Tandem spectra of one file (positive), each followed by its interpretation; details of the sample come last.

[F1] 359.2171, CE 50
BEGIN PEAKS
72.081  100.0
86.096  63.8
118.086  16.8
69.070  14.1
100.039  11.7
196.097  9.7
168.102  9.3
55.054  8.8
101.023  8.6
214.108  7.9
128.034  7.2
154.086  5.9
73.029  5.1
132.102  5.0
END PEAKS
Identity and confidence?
C17H31N2O6+; most likely C17H30N2O6 as [M+H]+. No structure assigned. Likely class: Carboxylic acids and derivatives. Eluted at 1.7 min.
Peak assignments: 55.054: C4H7+ | 69.070: C5H9+ | 72.081: C4H10N+ | 73.029: C3H5O2+ | 86.096: C5H12N+ | 100.039: C4H6NO2+ | 101.023: C4H5O3+ | 118.086: C5H12NO2+ | 128.034: C5H6NO3+ | 132.102: C6H14NO2+ | 154.086: C8H12NO2+ | 168.102: C9H14NO2+ | 196.097: C10H14NO3+

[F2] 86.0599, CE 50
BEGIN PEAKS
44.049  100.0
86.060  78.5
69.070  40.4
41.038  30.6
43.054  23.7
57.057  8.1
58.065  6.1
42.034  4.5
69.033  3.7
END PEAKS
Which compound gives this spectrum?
C4H8NO+; most likely C4H7NO as [M+H]+. No structure assigned. Eluted at 1.6 min.
Ranked candidates for C4H7NO [M+H]+: 0.10 pyrrolidin-3-one, O=C1CCNC1 | 0.03 2-methylazetidin-3-one, CC1NCC1=O | 0.87 not listed
Peak assignments: 41.038: C3H5+ (loss of CH3NO) | 42.034: C2H4N+ (loss of C2H4O) | 43.054: C3H7+ (loss of HNCO) | 44.049: C2H6N+ (loss of C2H2O) | 58.065: C3H8N+ (loss of CO) | 86.060: precursor

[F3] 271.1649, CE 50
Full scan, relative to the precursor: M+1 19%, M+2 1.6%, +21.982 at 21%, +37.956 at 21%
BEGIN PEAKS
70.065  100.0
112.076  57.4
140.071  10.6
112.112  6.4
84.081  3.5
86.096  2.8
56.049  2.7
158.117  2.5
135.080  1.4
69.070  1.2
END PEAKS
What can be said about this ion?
C13H23N2O4+; most likely C13H22N2O4 as [M+H]+. No structure assigned. Eluted at 1.6 min.
Peak assignments: 70.065: C4H8N+ | 112.076: C6H10NO+ | 112.112: C7H14N+ | 140.071: C7H10NO2+

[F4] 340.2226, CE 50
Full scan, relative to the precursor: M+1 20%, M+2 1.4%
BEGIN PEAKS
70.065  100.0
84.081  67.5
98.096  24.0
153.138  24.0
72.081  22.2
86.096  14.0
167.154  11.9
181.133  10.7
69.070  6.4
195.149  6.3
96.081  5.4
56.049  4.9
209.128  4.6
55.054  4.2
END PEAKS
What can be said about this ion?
C17H30N3O4+; most likely C17H29N3O4 as [M+H]+. No structure assigned. Eluted at 1.7 min.
Peak assignments: 55.054: C4H7+ | 56.049: C3H6N+ | 69.070: C5H9+ | 70.065: C4H8N+ | 72.081: C4H10N+ | 84.081: C5H10N+ | 86.096: C5H12N+ | 96.081: C6H10N+ | 98.096: C6H12N+ | 153.138: C9H17N2+ | 167.154: C10H19N2+ | 181.133: C10H17N2O+ | 195.149: C11H19N2O+ | 209.128: C11H17N2O2+

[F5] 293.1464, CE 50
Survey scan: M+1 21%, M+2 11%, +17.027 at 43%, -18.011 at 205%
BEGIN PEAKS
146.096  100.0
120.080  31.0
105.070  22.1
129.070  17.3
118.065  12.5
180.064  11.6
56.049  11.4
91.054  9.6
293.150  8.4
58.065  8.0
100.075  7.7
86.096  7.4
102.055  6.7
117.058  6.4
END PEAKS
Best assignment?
C13H22N2NaO4+; most likely C13H22N2O4 as [M+Na]+. No structure assigned. Likely class: Carboxylic acids and derivatives. This ion alone may not settle the call. Eluted at 1.7 min.
Peak assignments: 56.049: C3H6N+ | 58.065: C3H8N+ | 86.096: C5H12N+ | 91.054: C7H7+ | 100.075: C5H10NO+ | 102.055: C4H8NO2+ | 105.070: C8H9+ | 118.065: C8H8N+ | 120.080: C8H10N+ | 129.070: C10H9+ | 146.096: C10H12N+ | 180.064: C7H11NNaO3+ | 293.150: precursor

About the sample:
MS platform: Thermo Orbitrap Exploris 240
Run type: pooled QC
Sample metadata: material: Bacterial cells
Project: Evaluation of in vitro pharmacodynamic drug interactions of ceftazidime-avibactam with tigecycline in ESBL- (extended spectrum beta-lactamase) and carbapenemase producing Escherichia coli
